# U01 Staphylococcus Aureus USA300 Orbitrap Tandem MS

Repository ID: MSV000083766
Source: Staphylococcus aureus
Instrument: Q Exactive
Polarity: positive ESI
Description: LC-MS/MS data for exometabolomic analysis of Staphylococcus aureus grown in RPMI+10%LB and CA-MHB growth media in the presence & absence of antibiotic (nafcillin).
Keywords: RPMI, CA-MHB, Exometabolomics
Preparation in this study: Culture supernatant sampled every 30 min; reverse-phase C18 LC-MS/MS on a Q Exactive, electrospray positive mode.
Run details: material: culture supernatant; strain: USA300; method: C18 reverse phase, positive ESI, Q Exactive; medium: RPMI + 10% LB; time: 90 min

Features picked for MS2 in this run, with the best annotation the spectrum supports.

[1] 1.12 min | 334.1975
74.060[17] <C3H8NO+>; 86.097[37] <C5H12N+>; 101.071[12] <C4H9N2O+>; 102.055[4]; 120.066[6] <C4H10NO3+>; 120.081[6] <C8H10N+>; 129.103[4]; 142.123[8] <C8H16NO+ loss of C6H12N2O5>; 143.118[4] <C7H15N2O+ loss of C7H13NO5>; 152.057[5]
166.086[4]; 187.145[100] <C9H19N2O2+ loss of C5H9NO4>; 188.148[10]; 201.124[5] <C9H17N2O3+ loss of C5H11NO3>; 215.139[41] <C10H19N2O3+ loss of C4H9NO3>; 221.113[4] <C8H17N2O5+ loss of C6H11NO>; 271.060[4]; 316.186[6] <C14H26N3O5+ loss of H2O>
Assignment: C14H28N3O6+; most likely C14H27N3O6 as [M+H]+. No structure assigned. Class: Polypeptides. Estimated probability 0.98.
Possible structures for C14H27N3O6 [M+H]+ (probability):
  12% Thr-Leu-Thr, CC(C)CC(NC(=O)C(N)C(C)O)C(=O)NC(C(=O)O)C(C)O
  11% Thr-Ile-Thr, CCC(C)C(NC(=O)C(N)C(C)O)C(=O)NC(C(=O)O)C(C)O
  77% something else

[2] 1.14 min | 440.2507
70.065[47] <C4H8N+>; 72.081[4]; 86.097[4] <C5H12N+>; 116.071[9] <C5H10NO2+>; 130.050[7] <C5H8NO3+>; 147.077[29] <C5H11N2O3+>; 169.134[12] <C9H17N2O+>; 197.129[4] <C10H17N2O2+>; 227.103[5] <C10H15N2O4+>; 229.118[6] <C10H17N2O4+>
244.129[100] <C10H18N3O4+ loss of C10H16N2O2>; 245.133[10]
Assignment: C20H34N5O6+; most likely C20H33N5O6 as [M+H]+. No structure assigned. Estimated probability 0.99.
Possible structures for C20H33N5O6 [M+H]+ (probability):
  22% CC(C)C(NC(=O)C1CCCN1)C(=O)N1CCCC1C(=O)NC(CCC(N)=O)C(=O)O (in silico)
  78% something else

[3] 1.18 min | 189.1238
69.070[4]; 72.081[3]; 75.056[20] <C2H7N2O+ loss of C6H10O2>; 79.054[3]; 84.081[3]; 86.097[100] <C5H12N+ loss of C3H5NO3>; 87.100[6]; 103.054[16]; 107.049[15] <C7H7O+ loss of CH10N2O2>; 120.081[4]
131.050[22]; 132.102[49] <C6H14NO2+ loss of C2H3NO>; 133.105[5]; 143.118[87] <C7H15N2O+ loss of CH2O2>; 144.121[6]; 149.060[7]; 167.977[4]; 189.124[5] <C8H17N2O3+ precursor>
Assignment: C8H17N2O3+; most likely C8H16N2O3 as [M+H]+. No structure assigned. Class: Carboxylic acids and derivatives. Estimated probability 0.99.
Possible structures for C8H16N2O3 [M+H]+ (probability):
  30% Gly-Ile, CCC(C)C(NC(=O)CN)C(=O)O
  8% Gly-Leu, CC(C)CC(NC(=O)CN)C(=O)O
  62% something else

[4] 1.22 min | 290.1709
60.045[9] <C2H6NO+>; 70.065[10] <C4H8N+>; 84.081[15] <C5H10N+>; 86.097[100] <C5H12N+>; 102.055[9] <C4H8NO2+ loss of C8H16N2O3>; 120.066[22] <C4H10NO3+ loss of C8H14N2O2>; 120.081[10] <C8H10N+ loss of C4H14N2O5>; 129.103[9] <C6H13N2O+ loss of C6H11NO4>; 136.076[8] <C8H10NO+ loss of C4H14N2O4>; 143.118[91] <C7H15N2O+ loss of C5H9NO4>
144.122[10]; 171.113[20] <C8H15N2O2+ loss of C4H9NO3>; 173.129[89] <C8H17N2O2+ loss of C4H7NO3>; 177.087[9] <C6H13N2O4+ loss of C6H11NO>; 181.097[30] <C9H13N2O2+ loss of C3H11NO3>; 201.124[23] <C9H17N2O3+ loss of C3H7NO2>; 245.095[10]; 272.160[13] <C12H22N3O4+ loss of H2O>
Assignment: C12H24N3O5+; most likely C12H23N3O5 as [M+H]+. No structure assigned. Estimated probability 0.93.
Possible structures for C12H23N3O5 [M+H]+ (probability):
  8% Gly-Thr-Ile, CCC(C)C(NC(=O)C(NC(=O)CN)C(C)O)C(=O)O
  4% Ser-Ala-Ile, CCC(C)C(NC(=O)C(C)NC(=O)C(N)CO)C(=O)O
  4% Gly-Ile-Thr, CCC(C)C(NC(=O)CN)C(=O)NC(C(=O)O)C(C)O
  84% something else

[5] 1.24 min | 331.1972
70.065[26] <C4H8N+>; 72.081[13] <C4H10N+>; 84.045[4] <C4H6NO+>; 84.081[11] <C5H10N+>; 86.097[100] <C5H12N+>; 106.050[4]; 110.072[4] <C5H8N3+>; 120.081[9] <C8H10N+>; 129.103[10] <C6H13N2O+>; 131.118[12] <C6H15N2O+>
157.134[22] <C8H17N2O+ loss of C6H10N2O4>; 183.149[4] <C10H19N2O+ loss of C4H8N2O4>; 200.103[14] <C8H14N3O3+ loss of C6H13NO2>; 201.088[11] <C8H13N2O4+ loss of C6H14N2O>; 218.114[10] <C8H16N3O4+ loss of C6H11NO>; 225.123[8] <C11H17N2O3+ loss of C3H10N2O2>; 242.150[15] <C11H20N3O3+ loss of C3H7NO2>; 268.891[5]
Assignment: C14H27N4O5+; most likely C14H26N4O5 as [M+H]+. No structure assigned. Estimated probability 0.96.

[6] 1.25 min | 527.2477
70.065[66] <C4H8N+>; 84.045[10] <C4H6NO+>; 101.071[26] <C4H9N2O+>; 120.066[5] <C4H10NO3+>; 155.082[7] <C7H11N2O2+>; 181.098[5] <C9H13N2O2+>; 183.077[12] <C8H11N2O3+>; 199.108[10] <C9H15N2O3+>; 200.104[5] <C8H14N3O3+>; 217.118[100] <C9H17N2O4+>
218.122[9]; 311.135[12]
Assignment: C22H35N6O9+; most likely C22H34N6O9 as [M+H]+. No structure assigned. Class: Polypeptides. Estimated probability 0.97.
Possible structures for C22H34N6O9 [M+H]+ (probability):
  15% CC(NC(=O)C1CCC(=O)N1)C(=O)NC(CCC(N)=O)C(=O)N1CCCC1C(=O)NC(C(=O)O)C(C)O (in silico)
  85% something else

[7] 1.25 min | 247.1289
69.070[10] <C5H9+ loss of C5H10N2O5>; 70.065[11] <C4H8N+ loss of C6H11NO5>; 72.081[9] <C4H10N+ loss of C6H9NO5>; 84.081[8] <C5H10N+ loss of C5H9NO5>; 86.096[100] <C5H12N+ loss of C5H7NO5>; 87.100[7]; 88.039[49] <C3H6NO2+ loss of C7H13NO3>; 132.102[63] <C6H14NO2+ loss of C4H5NO3>; 141.103[32] <C7H13N2O+ loss of C3H6O4>; 156.102[12] <C8H14NO2+ loss of C2H5NO3>
166.086[29] <C9H12NO2+ loss of CH7NO3>; 183.113[18] <C9H15N2O2+ loss of CH2O2 + H2O>; 187.108[17] <C8H15N2O3+ loss of C2H4O2>; 201.124[84] <C9H17N2O3+ loss of CH2O2>; 202.128[9]; 212.092[24] <C10H14NO4+ loss of H2O + NH3>; 229.118[16] <C10H17N2O4+ loss of H2O>; 247.129[22] <C10H19N2O5+ precursor>
Assignment: Level 2: aspartylleucine | C10H18N2O5 | [M+H]+ | CC(C)CC(NC(=O)C(N)CC(=O)O)C(=O)O Regioisomers cannot be ruled out by MS2. Belongs to Organic acids and derivatives / Carboxylic acids and derivatives.

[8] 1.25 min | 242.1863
70.065[4]; 84.081[15] <C5H10N+ loss of C7H14N2O2>; 85.040[3]; 86.097[16] <C5H12N+ loss of C7H12N2O2>; 112.076[6] <C6H10NO+ loss of C6H14N2O>; 113.107[4] <C6H13N2+ loss of C6H11NO2>; 129.103[7] <C6H13N2O+ loss of C6H11NO>; 132.102[10] <C6H14NO2+ loss of C6H10N2>; 141.103[23] <C7H13N2O+ loss of C5H11NO>; 152.144[3]
197.166[20] <C11H21N2O+ loss of CH3NO>; 203.140[6]; 225.160[100] <C12H21N2O2+ loss of NH3>; 226.163[13]; 242.186[89] <C12H24N3O2+ precursor>
Assignment: C12H24N3O2+; most likely C12H23N3O2 as [M+H]+. No structure assigned. Estimated probability 0.74.
Possible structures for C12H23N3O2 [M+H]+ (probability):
  40% 3-(4-aminobutyl)-6-(2-methylpropyl)piperazine-2,5-dione, CC(C)CC1NC(=O)C(CCCCN)NC1=O
  10% 3-(4-aminobutyl)-6-[(2S)-butan-2-yl]piperazine-2,5-dione, CCC(C)C1NC(=O)C(CCCCN)NC1=O (in silico)
  50% something else

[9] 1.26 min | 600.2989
72.081[66] <C4H10N+>; 84.081[45] <C5H10N+>; 129.102[100] <C6H13N2O+>; 148.061[11] <C5H10NO4+>; 203.067[12]; 214.119[10] <C9H16N3O3+>; 222.124[25] <C11H16N3O2+>; 228.050[21] <C9H10NO6+>; 240.134[50] <C11H18N3O3+>; 241.137[9]
245.077[18] <C9H13N2O6+>; 256.166[9] <C12H22N3O3+>; 262.103[24] <C9H16N3O6+>; 311.208[8] <C15H27N4O3+>; 321.192[37]; 322.195[8]; 339.203[32]; 600.300[20] <C25H42N7O10+ precursor>
Assignment: C25H42N7O10+; most likely C25H41N7O10 as [M+H]+. No structure assigned. Class: Peptidomimetics. Estimated probability 0.93.
Possible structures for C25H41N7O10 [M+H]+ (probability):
  18% CC(C)C(NC(=O)C(CCCCN)NC(=O)C1CCC(=O)N1)C(=O)NC(CC(N)=O)C(=O)NC(CCC(=O)O)C(=O)O (in silico)
  82% something else

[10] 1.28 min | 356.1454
70.065[100] <C4H8N+>; 71.069[4]; 84.044[35] <C4H6NO+>; 84.081[4] <C5H10N+>; 102.055[41] <C4H8NO2+>; 129.103[4] <C6H13N2O+>; 130.050[23] <C5H8NO3+>; 148.061[71] <C5H10NO4+>; 149.064[5]; 181.097[83] <C9H13N2O2+ loss of C6H9NO5>
182.101[9]; 209.092[63] <C10H13N2O3+ loss of C5H9NO4>; 210.096[8]; 245.113[6] <C10H17N2O5+ loss of C5H5NO2>; 338.135[4] <C15H20N3O6+ loss of H2O>
Assignment: C15H22N3O7+; most likely C15H21N3O7 as [M+H]+. No structure assigned. Class: Polypeptides. Estimated probability 0.93.
Possible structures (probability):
  18% O=C(O)CCC(NC(=O)C1CCCN1C(=O)C1CCC(=O)N1)C(=O)O as [M+H]+ (in silico)
  4% Glu-Pro-Glu, NC(CCC(=O)O)C(=O)N1CCCC1C(=O)NC(CCC(=O)O)C(=O)O as [M+H-H2O]+
  78% something else

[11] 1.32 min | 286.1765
70.065[85] <C4H8N+>; 72.081[53] <C4H10N+>; 74.060[4]; 84.044[5] <C4H6NO+>; 84.081[31] <C5H10N+>; 86.097[48] <C5H12N+>; 116.071[100] <C5H10NO2+ loss of C8H14N2O2>; 129.103[22] <C6H13N2O+ loss of C7H11NO3>; 132.102[7] <C6H14NO2+ loss of C7H10N2O2>; 141.103[16] <C7H13N2O+ loss of C6H11NO3>
143.118[59] <C7H15N2O+ loss of C6H9NO3>; 169.097[5] <C8H13N2O2+ loss of C5H11NO2>; 171.113[19] <C8H15N2O2+ loss of C5H9NO2>; 173.961[4]; 183.149[7] <C10H19N2O+ loss of C3H5NO3>; 189.124[18] <C8H17N2O3+ loss of C5H7NO>; 245.128[16]; 286.176[7] <C13H24N3O4+ precursor>
Assignment: C13H24N3O4+; most likely C13H23N3O4 as [M+H]+. No structure assigned. Class: Carboxylic acids and derivatives. Estimated probability 0.95.
Possible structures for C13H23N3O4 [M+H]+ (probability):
  51% Ala-Val-Pro, CC(N)C(=O)NC(C(=O)N1CCCC1C(=O)O)C(C)C
  4% Val-Ala-Pro, CC(NC(=O)C(N)C(C)C)C(=O)N1CCCC1C(=O)O
  4% CC(C)CC(N)C(=O)NCC(=O)N1CCCC1C(=O)O
  41% something else

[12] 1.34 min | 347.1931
70.065[23] <C4H8N+>; 72.081[6] <C4H10N+>; 84.045[20] <C4H6NO+>; 84.081[21] <C5H10N+>; 86.097[100] <C5H12N+>; 102.055[21] <C4H8NO2+>; 110.072[16] <C5H8N3+>; 118.087[7] <C5H12NO2+>; 130.050[16] <C5H8NO3+>; 143.118[7] <C7H15N2O+>
148.061[19] <C5H10NO4+ loss of C9H17N3O2>; 159.076[16] <C6H11N2O3+ loss of C8H16N2O3>; 173.129[35] <C8H17N2O2+ loss of C6H10N2O4>; 201.124[73] <C9H17N2O3+ loss of C5H10N2O3>; 229.119[17] <C10H17N2O4+ loss of C4H10N2O2>; 249.085[15]; 283.060[7]; 330.166[15] <C14H24N3O6+ loss of NH3>
Assignment: C14H27N4O6+; most likely C14H26N4O6 as [M+H]+. No structure assigned. Estimated probability 0.84.

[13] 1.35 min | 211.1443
70.065[45] <C4H8N+ loss of C7H11NO2>; 84.081[22] <C5H10N+ loss of C6H9NO2>; 84.960[26]; 86.097[19] <C5H12N+ loss of C6H7NO2>; 88.953[7]; 89.060[27]; 110.072[9]; 120.081[24] <C8H10N+ loss of C3H9NO2>; 125.986[9]; 133.086[8]
143.997[23]; 147.031[8]; 170.101[17]; 170.986[10]; 171.113[10] <C8H15N2O2+ loss of C3H4>; 183.150[17] <C10H19N2O+ loss of CO>; 195.124[22]; 211.145[100] <C11H19N2O2+ precursor>
Assignment: Ion formula C11H19N2O2+; adduct and structure open. Class: Carboxylic acids and derivatives. Estimated probability 0.98.
Possible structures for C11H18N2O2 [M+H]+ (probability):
  22% Cyclo(proline-leucine), CC(C)CC1NC(=O)C2CCCN2C1=O
  78% something else

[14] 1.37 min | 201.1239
60.045[30] <C2H6NO+ loss of C7H11NO2>; 84.081[7] <C5H10N+ loss of C4H7NO3>; 86.097[100] <C5H12N+ loss of C4H5NO3>; 87.055[11] <C3H7N2O+ loss of C6H10O2>; 97.991[7]; 102.092[7] <C5H12NO+ loss of C4H5NO2>; 114.092[6] <C6H12NO+ loss of C3H5NO2>; 128.107[22] <C7H14NO+ loss of C2H3NO2>; 129.102[10] <C6H13N2O+ loss of C3H4O2>; 132.102[7] <C6H14NO2+ loss of C3H3NO>
153.103[10] <C8H13N2O+ loss of CH4O2>; 155.066[16]; 155.118[7] <C8H15N2O+ loss of CH2O2>; 156.102[9] <C8H14NO2+ loss of CH3NO>; 170.071[7]; 173.129[65] <C8H17N2O2+ loss of CO>; 183.114[11] <C9H15N2O2+ loss of H2O>; 201.124[57] <C9H17N2O3+ precursor>
Assignment: Ion formula C9H17N2O3+; adduct and structure open. Possibly formed in the source. Estimated probability 0.99.

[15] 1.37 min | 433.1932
86.096[100] <C5H12N+>; 87.100[6]; 102.055[7] <C4H8NO2+>; 127.051[7] <C5H7N2O2+>; 148.061[12] <C5H10NO4+>; 173.056[7] <C6H9N2O4+>; 240.134[5] <C11H18N3O3+ loss of C6H11NO6>; 261.145[15] <C11H21N2O5+ loss of C6H8N2O4>; 286.140[9] <C12H20N3O5+ loss of C5H9NO4>
Assignment: C17H29N4O9+; most likely C17H28N4O9 as [M+H]+. No structure assigned. Class: Polypeptides. Estimated probability 0.99.
Possible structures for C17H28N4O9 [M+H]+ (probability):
  19% CC(C)CC(NC(=O)C(CC(=O)O)NC(=O)CN)C(=O)NC(CCC(=O)O)C(=O)O (in silico)
  81% something else

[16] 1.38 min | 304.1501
70.065[100] <C4H8N+>; 72.081[22] <C4H10N+>; 74.060[19] <C3H8NO+>; 84.045[8] <C4H6NO+>; 84.081[27] <C5H10N+>; 86.096[89] <C5H12N+>; 110.071[11] <C5H8N3+ loss of C7H14O6>; 129.102[11] <C6H13N2O+ loss of C6H9NO5>; 132.102[7] <C6H14NO2+ loss of C6H8N2O4>; 136.076[8] <C8H10NO+ loss of C4H12N2O5>
142.123[8] <C8H16NO+ loss of C4H6N2O5>; 187.145[8] <C9H19N2O2+ loss of C3H3NO4>; 191.103[10] <C7H15N2O4+ loss of C5H7NO2>; 195.969[7]; 201.124[34] <C9H17N2O3+ loss of C3H5NO3>; 215.139[10] <C10H19N2O3+ loss of C2H3NO3>; 227.114[8]; 244.140[17]
Assignment: C12H22N3O6+; most likely C12H21N3O6 as [M+H]+. No structure assigned. Estimated probability 0.94.
Possible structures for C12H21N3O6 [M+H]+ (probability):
  11% Gly-Asp-Ile, CCC(C)C(NC(=O)C(CC(=O)O)NC(=O)CN)C(=O)O
  89% something else

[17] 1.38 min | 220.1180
72.045[8] <C3H6NO+ loss of C6H12O4>; 85.065[6] <C5H9O+ loss of C4H9NO4>; 86.097[4] <C5H12N+ loss of C4H6O5>; 90.055[100] <C3H8NO2+ loss of C6H10O3>; 98.024[5] <C4H4NO2+ loss of C5H14O3>; 103.075[8] <C5H11O2+ (piece *C(O)C(C)(C)CO)>; 116.034[15] <C4H6NO3+ (piece *C(=O)NCCC(=O)O)>; 124.076[11] <C7H10NO+ loss of C2H8O4>; 142.087[5] <C7H12NO2+ loss of C2H6O3>; 158.060[4]
166.086[3] <C9H12NO2+ loss of 3 H2O>; 175.087[14]; 184.097[23] <C9H14NO3+ loss of 2 H2O>; 202.108[34] <C9H16NO4+ loss of H2O>; 203.111[4]; 220.118[45] <C9H18NO5+ precursor>
Assignment: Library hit: pantothenic acid; C9H17NO5; [M+H]+; CC(C)(CO)C(O)C(=O)NCCC(=O)O. A positional isomer or stereoisomer could give the same spectrum.

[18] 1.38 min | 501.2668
70.065[52] <C4H8N+>; 86.097[30] <C5H12N+>; 87.055[22] <C3H7N2O+>; 157.134[60] <C8H17N2O+>; 184.109[4] <C8H14N3O2+>; 185.129[28] <C9H17N2O2+>; 195.077[5] <C9H11N2O3+>; 203.103[100] <C8H15N2O4+>; 204.107[8]; 212.103[8] <C9H14N3O3+>
228.134[4]; 241.082[9] <C10H13N2O5+>; 256.129[4]; 283.092[11] <C12H15N2O6+>; 299.135[9] <C12H19N4O5+>; 299.172[26]; 300.119[9] <C12H18N3O6+>; 317.146[22] <C12H21N4O6+ loss of C9H16N2O2>
Assignment: C21H37N6O8+; most likely C21H36N6O8 as [M+H]+. No structure assigned. Estimated probability 0.99.
Possible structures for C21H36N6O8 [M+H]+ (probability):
  16% CC(C)CC(NC(=O)C(C)N)C(=O)NC(CC(N)=O)C(=O)N1CCCC1C(=O)NC(CO)C(=O)O (in silico)
  3% CC(C)CC(NC(=O)C(C)N)C(=O)NC(CC(N)=O)C(=O)NC(CO)C(=O)N1CCCC1C(=O)O
  81% something else

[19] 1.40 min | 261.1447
70.065[9] <C4H8N+ loss of C7H13NO5>; 84.045[51] <C4H6NO+ loss of C7H15NO4>; 84.081[5] <C5H10N+ loss of C6H11NO5>; 86.097[100] <C5H12N+ loss of C6H9NO5>; 87.100[5]; 102.055[12] <C4H8NO2+ loss of C7H13NO3>; 120.081[4]; 129.066[7] <C5H9N2O2+ loss of C6H12O3>; 129.103[5] <C6H13N2O+ loss of C5H8O4>; 132.102[74] <C6H14NO2+ loss of C5H7NO3>
133.106[4]; 141.066[5] <C6H9N2O2+ loss of C5H12O3>; 157.134[4] <C8H17N2O+ loss of C3H4O4>; 197.129[76] <C10H17N2O2+ loss of CH2O2 + H2O>; 198.132[9]; 225.123[7] <C11H17N2O3+ loss of 2 H2O>; 243.134[60] <C11H19N2O4+ loss of H2O>; 244.138[6]
Assignment: Ion formula C11H21N2O5+; adduct and structure open. Class: Carboxylic acids and derivatives. Estimated probability 1.00.

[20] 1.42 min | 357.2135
70.065[32] <C4H8N+>; 72.081[12] <C4H10N+>; 84.044[13] <C4H6NO+>; 84.081[25] <C5H10N+>; 86.096[15] <C5H12N+>; 102.055[11] <C4H8NO2+>; 129.103[100] <C6H13N2O+>; 130.050[9] <C5H8NO3+>; 130.106[6]; 147.077[12] <C5H11N2O3+>
148.061[11] <C5H10NO4+>; 183.150[10] <C10H19N2O+ loss of C6H10N2O4>; 222.124[9] <C11H16N3O2+ loss of C5H13NO3>; 227.103[5] <C10H15N2O4+ loss of C6H14N2O>; 240.134[35] <C11H18N3O3+ loss of C5H11NO2>; 244.129[24] <C10H18N3O4+ loss of C6H11NO>; 258.145[14] <C11H20N3O4+ loss of C5H9NO>; 357.213[44] <C16H29N4O5+ precursor>
Assignment: Ion formula C16H29N4O5+; adduct and structure open. Estimated probability 0.99.

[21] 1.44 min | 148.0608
65.061[23]; 84.015[24]; 84.045[100] <C4H6NO+ loss of CH2O2 + H2O>; 84.081[18]; 85.048[3]; 93.020[17] <C5H3NO+•>; 97.008[4]; 102.055[40] <C4H8NO2+ loss of CH2O2>; 107.031[4]; 113.060[4]
116.037[4]; 130.050[40] <C5H8NO3+ loss of H2O>; 130.086[6]; 148.061[4] <C5H10NO4+ precursor>
Assignment: Ion formula C5H10NO4+; adduct and structure open. Class: Carboxylic acids and derivatives. Possibly formed in the source. Estimated probability 1.00.

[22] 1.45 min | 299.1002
60.045[4] <C2H6NO+>; 70.029[4]; 70.065[23] <C4H8N+>; 72.081[15] <C4H10N+>; 84.081[12] <C5H10N+>; 86.097[44] <C5H12N+>; 110.071[9]; 126.092[7] <C7H12NO+ loss of C2H8NO6P>; 129.103[7] <C6H13N2O+ loss of C3H7O6P>; 132.102[3]
155.118[13] <C8H15N2O+ loss of CH5O6P>; 172.097[8] <C8H14NO3+ loss of CH6NO4P>; 173.129[40] <C8H17N2O2+ loss of CH3O5P>; 183.150[3]; 201.124[100] <C9H17N2O3+ loss of H3PO4>; 202.127[11]
Assignment: C9H20N2O7P+; most likely C9H19N2O7P as [M+H]+. No structure assigned. Class: Carboxylic acids and derivatives. Estimated probability 0.96.

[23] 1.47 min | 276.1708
70.065[7] <C4H8N+>; 72.081[3]; 84.081[25] <C5H10N+ loss of C10H12N2O2>; 86.096[6] <C5H12N+ loss of C10H10N2O2>; 91.054[13] <C7H7+ loss of C8H15N3O2>; 112.076[6] <C6H10NO+ loss of C9H12N2O>; 120.081[22] <C8H10N+ loss of C7H12N2O2>; 129.103[15] <C6H13N2O+ loss of C9H9NO>; 130.066[6] <C9H8N+ loss of C6H14N2O2>; 175.087[20] <C10H11N2O+ loss of C5H11NO>
186.128[6] <C13H16N+ loss of C2H6N2O2>; 203.082[10] <C11H11N2O2+ loss of C4H11N>; 231.149[16] <C14H19N2O+ loss of CH3NO>; 259.144[100] <C15H19N2O2+ loss of NH3>; 260.148[17]; 276.171[82] <C15H22N3O2+ precursor>
Assignment: Ion formula C15H22N3O2+; adduct and structure open. Estimated probability 1.00.
Possible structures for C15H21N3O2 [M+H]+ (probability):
  41% 3-(4-aminobutyl)-6-benzylpiperazine-2,5-dione, NCCCCC1NC(=O)C(Cc2ccccc2)NC1=O
  59% something else

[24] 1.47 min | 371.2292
70.029[2]; 70.065[12] <C4H8N+>; 84.045[10] <C4H6NO+>; 84.081[58] <C5H10N+>; 85.084[2]; 86.097[31] <C5H12N+>; 110.071[3]; 127.087[3]; 129.066[17]; 129.103[42] <C6H13N2O+>
130.087[70] <C6H12NO2+>; 147.113[58] <C6H15N2O2+>; 155.082[3]; 197.129[41] <C10H17N2O2+ loss of C7H14N2O3>; 198.132[4]; 215.139[3]; 371.229[100] <C17H31N4O5+ precursor>
Assignment: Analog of PyroGlu-Pro-Lys (NCCCCC(NC(=O)C1CCCN1C(=O)C1CCC(=O)N1)C(=O)O); mass difference +16.0313, +CH4. Formula C17H30N4O5, [M+H]+. The formula is firmer than the structure.

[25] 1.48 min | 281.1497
55.055[6] <C4H7+>; 72.081[100] <C4H10N+ valine immonium>; 73.084[4]; 136.076[62] <C8H10NO+ tyrosine immonium>; 137.079[5]; 165.055[5] <C9H9O3+ (piece *C(Cc1ccc(O)cc1)C(=O)O)>; 182.082[16] <C9H12NO3+ (piece *NC(Cc1ccc(O)cc1)C(=O)O)>; 281.150[9] <C14H21N2O4+ precursor>
Assignment: Neutral formula C14H20N2O4 ([M+H]+); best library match Val-Tyr, SMILES CC(C)C(N)C(=O)NC(Cc1ccc(O)cc1)C(=O)O. Compound class: Organic acids and derivatives / Carboxylic acids and derivatives.

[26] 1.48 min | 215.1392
56.050[8] <C3H6N+ loss of C7H13NO3>; 58.066[14] <C3H8N+ loss of C7H11NO3>; 70.065[22] <C4H8N+ loss of C6H11NO3>; 72.081[32] <C4H10N+ loss of C6H9NO3>; 86.097[41] <C5H12N+ loss of C5H7NO3>; 116.071[43] <C5H10NO2+ loss of C5H9NO>; 120.081[7] <C8H10N+ loss of C2H9NO3>; 125.071[12] <C6H9N2O+ loss of C4H10O2>; 133.032[8]; 141.103[37] <C7H13N2O+ loss of C3H6O2>
141.139[16] <C8H17N2+ loss of C2H2O3>; 169.061[35]; 169.134[100] <C9H17N2O+ loss of CH2O2>; 170.137[7]; 187.145[10] <C9H19N2O2+ loss of CO>; 197.129[50] <C10H17N2O2+ loss of H2O>; 198.133[7]; 215.139[49] <C10H19N2O3+ precursor>
Assignment: Ion formula C10H19N2O3+; adduct and structure open. Possibly formed in the source. Estimated probability 1.00.

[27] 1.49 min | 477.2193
72.081[16] <C4H10N+>; 74.060[25] <C3H8NO+>; 84.045[20] <C4H6NO+>; 101.071[10] <C4H9N2O+>; 102.055[19] <C4H8NO2+>; 118.086[27] <C5H12NO2+>; 140.071[33] <C7H10NO2+>; 168.066[24] <C8H10NO3+>; 183.113[48] <C9H15N2O2+>; 185.092[13] <C8H13N2O3+>
203.103[76] <C8H15N2O4+>; 211.108[6] <C10H15N2O3+>; 229.118[100] <C10H17N2O4+>; 230.122[10]; 231.098[71] <C9H15N2O5+>; 232.101[9]; 247.129[22] <C10H19N2O5+>; 360.140[16] <C14H22N3O8+ loss of C5H11NO2>
Assignment: C19H33N4O10+; most likely C19H32N4O10 as [M+H]+. No structure assigned. Estimated probability 1.00.
Possible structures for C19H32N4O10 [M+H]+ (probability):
  16% CC(C)C(NC(=O)C(CCC(=O)O)NC(=O)C(CCC(=O)O)NC(=O)C(N)C(C)O)C(=O)O (in silico)
  84% something else

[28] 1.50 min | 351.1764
70.065[10] <C4H8N+>; 84.081[3]; 85.029[7] <C4H5O2+>; 86.097[57] <C5H12N+>; 128.107[100] <C7H14NO+>; 129.111[8]; 164.107[5] <C10H14NO+ loss of C4H13NO7>; 185.129[8] <C9H17N2O2+ loss of C5H10O6>; 189.124[26] <C8H17N2O3+ loss of C6H10O5>; 231.134[59] <C10H19N2O4+ loss of C4H8O4>
232.138[6]; 267.134[10] <C13H19N2O4+ loss of CH8O4>
Assignment: C14H27N2O8+; most likely C14H26N2O8 as [M+H]+. No structure assigned. Class: Carboxylic acids and derivatives. Estimated probability 0.93.

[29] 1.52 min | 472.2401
70.065[100] <C4H8N+>; 84.081[9] <C5H10N+>; 86.097[41] <C5H12N+>; 92.020[5]; 97.029[5] <C5H5O2+>; 110.072[7] <C5H8N3+>; 116.893[6]; 129.103[12] <C6H13N2O+>; 133.061[30] <C4H9N2O3+>; 136.062[21] <C5H6N5+>
148.061[13] <C5H10NO4+>; 161.888[6]; 166.000[6]; 199.108[61] <C9H15N2O3+>; 227.103[69] <C10H15N2O4+>; 246.145[22] <C10H20N3O4+>; 340.188[11] <C16H26N3O5+ loss of C4H8N2O3>; 355.849[6]
Assignment: C20H34N5O8+; most likely C20H33N5O8 as [M+H]+. No structure assigned. Estimated probability 0.97.
Possible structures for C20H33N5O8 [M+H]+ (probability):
  8% CCC(C)C(NC(=O)C(CCC(=O)O)NC(=O)C1CCCN1)C(=O)NC(CC(N)=O)C(=O)O (in silico)
  7% CC(C)CC(NC(=O)C(CCC(=O)O)NC(=O)C1CCCN1)C(=O)NC(CC(N)=O)C(=O)O (in silico)
  85% something else
